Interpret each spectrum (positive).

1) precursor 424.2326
strong (>30%): 407.2095 389.1959 [C22H29O6+ (loss of H2O + NH3)] 375.1805 [C21H27O6+ (loss of CH7NO)] 375.1418 371.1839 361.2013 [C21H29O5+ (loss of CH5NO2)] 357.1698 [C21H25O5+ (loss of CH9NO2)] 347.1853 [C20H27O5+ (loss of C2H7NO2)] 343.1902 [C21H27O4+ (loss of CH7NO3)] 329.1751 [C20H25O4+ (loss of C2H9NO3)] 329.1372 311.1636 [C20H23O3+] 297.1483 [C19H21O3+] 107.0853 [C8H11+]
Likely formula C22H30O7 ([M+NH4]+, ion C22H34NO7+). Estimated probability 0.94. RT = 8.9 min

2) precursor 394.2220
strong (>30%): 377.1960 [C21H29O6+ (loss of NH3)] 377.1569 359.1852 [C21H27O5+ (loss of H2O + NH3)] 345.1695 [C20H25O5+ (loss of CH7NO)] 345.0691 341.1745 [C21H25O4+ (loss of 2 H2O + NH3)] 331.1903 [C20H27O4+ (loss of CH5NO2)] 327.1591 [C20H23O4+ (loss of CH9NO2)] 317.1747 [C19H25O4+ (loss of C2H7NO2)] 313.1793 [C20H25O3+ (loss of CH7NO3)] 299.1641 [C19H23O3+ (loss of C2H9NO3)]
medium (5-30%): 285.1487 [C18H21O3+] 271.1690 [C18H23O2+] 209.1168 [C12H17O3+]
Likely formula C21H28O6 ([M+NH4]+, ion C21H32NO6+). Estimated probability 0.97. RT = 8.8 min

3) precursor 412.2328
strong (>30%): 395.2141 395.1609 377.1965 [C21H29O6+ (loss of H2O + NH3)] 363.1802 [C20H27O6+ (loss of CH7NO)] 363.1430 349.2010 [C20H29O5+ (loss of CH5NO2)] 345.1696 [C20H25O5+ (loss of CH9NO2)] 317.1746 [C19H25O4+ (loss of C2H9NO3)] 249.1484 [C15H21O3+] 231.1381 [C15H19O2+] 213.1274 [C15H17O+] 191.1066 [C12H15O2+] 171.1168 [C13H15+] 121.1012 [C9H13+]
Likely formula C21H30O7 ([M+NH4]+, ion C21H34NO7+). Estimated probability 0.94. RT = 8.8 min

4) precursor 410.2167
strong (>30%): 393.1901 [C21H29O7+ (loss of NH3)] 375.2180 375.1794 [C21H27O6+ (loss of H2O + NH3)] 361.1647 [C20H25O6+ (loss of CH7NO)] 357.2081 357.1689 [C21H25O5+ (loss of 2 H2O + NH3)] 347.1850 [C20H27O5+ (loss of CH5NO2)] 343.1538 [C20H23O5+ (loss of CH9NO2)] 333.1693 [C19H25O5+ (loss of C2H7NO2)] 315.1588 [C19H23O4+ (loss of C2H9NO3)] 301.1435 [C18H21O4+] 297.1486 [C19H21O3+] 287.1642 [C18H23O3+] 255.1379
Likely formula C21H28O7 ([M+NH4]+, ion C21H32NO7+). Estimated probability 0.96. RT = 8.8 min

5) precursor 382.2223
strong (>30%): 365.1960 [C20H29O6+ (loss of NH3)] 347.1852 [C20H27O5+ (loss of H2O + NH3)] 333.1695 [C19H25O5+ (loss of CH7NO)] 315.1588 [C19H23O4+ (loss of CH9NO2)] 287.1640 [C18H23O3+ (loss of C2H9NO3)]
medium (5-30%): 382.2275 365.1572 329.1743 [C20H25O4+ (loss of 2 H2O + NH3)] 319.1904 [C19H27O4+ (loss of CH5NO2)] 305.1746 [C18H25O4+ (loss of C2H7NO2)] 301.1796 [C19H25O3+ (loss of CH7NO3)] 269.1532 [C18H21O2+] 259.1689 [C17H23O2+] 227.1430
Likely formula C20H28O6 ([M+NH4]+, ion C20H32NO6+). Estimated probability 0.98. RT = 8.8 min

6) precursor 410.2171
strong (>30%): 393.1903 [C21H29O7+ (loss of NH3)] 375.2179 375.1793 [C21H27O6+ (loss of H2O + NH3)] 361.1638 [C20H25O6+ (loss of CH7NO)] 357.2069 347.1849 [C20H27O5+ (loss of CH5NO2)] 343.1910 343.1534 [C20H23O5+ (loss of CH9NO2)] 333.1696 [C19H25O5+ (loss of C2H7NO2)] 315.1588 [C19H23O4+ (loss of C2H9NO3)] 301.1428 [C18H21O4+] 297.1481 [C19H21O3+] 287.1638 [C18H23O3+] 269.1534 [C18H21O2+]
Likely formula C21H28O7 ([M+NH4]+, ion C21H32NO7+). Estimated probability 0.95. RT = 8.9 min

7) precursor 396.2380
strong (>30%): 379.2124 [C21H31O6+ (loss of NH3)] 379.1741 361.2012 [C21H29O5+ (loss of H2O + NH3)] 361.1633 347.1852 [C20H27O5+ (loss of CH7NO)] 347.1484 347.0687 333.2062 [C20H29O4+ (loss of CH5NO2)] 333.1690 [C19H25O5+ (loss of C2H9NO)] 329.1745 [C20H25O4+ (loss of CH9NO2)] 319.1537 [C18H23O5+ (loss of C3H11NO)] 315.1954 [C20H27O3+ (loss of CH7NO3)] 301.1796 [C19H25O3+ (loss of C2H9NO3)] 209.1164 [C12H17O3+]
Likely formula C21H30O6 ([M+NH4]+, ion C21H34NO6+). Estimated probability 0.95. RT = 8.8 min

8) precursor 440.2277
strong (>30%): 423.2027 [C22H31O8+ (loss of NH3)] 405.2299 405.1860 391.1757 [C21H27O7+ (loss of CH7NO)] 377.1959 [C21H29O6+ (loss of CH5NO2)] 373.1636 [C21H25O6+ (loss of CH9NO2)] 363.1804 [C20H27O6+ (loss of C2H7NO2)] 345.1695 [C20H25O5+ (loss of C2H9NO3)] 331.1534 [C19H23O5+] 327.1587 [C20H23O4+] 313.1437 [C19H21O4+] 299.1276 285.1483 271.1326
Likely formula C22H30O8 ([M+NH4]+, ion C22H34NO8+). Estimated probability 0.95. RT = 8.9 min

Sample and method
Source given for the study: Ocean Environmental Samples
Mass spectrometer: Q Exactive
Sample: method: Q Exactive LC-MS
Study: 220420 PlumesBlooms EnvMetabOrbi
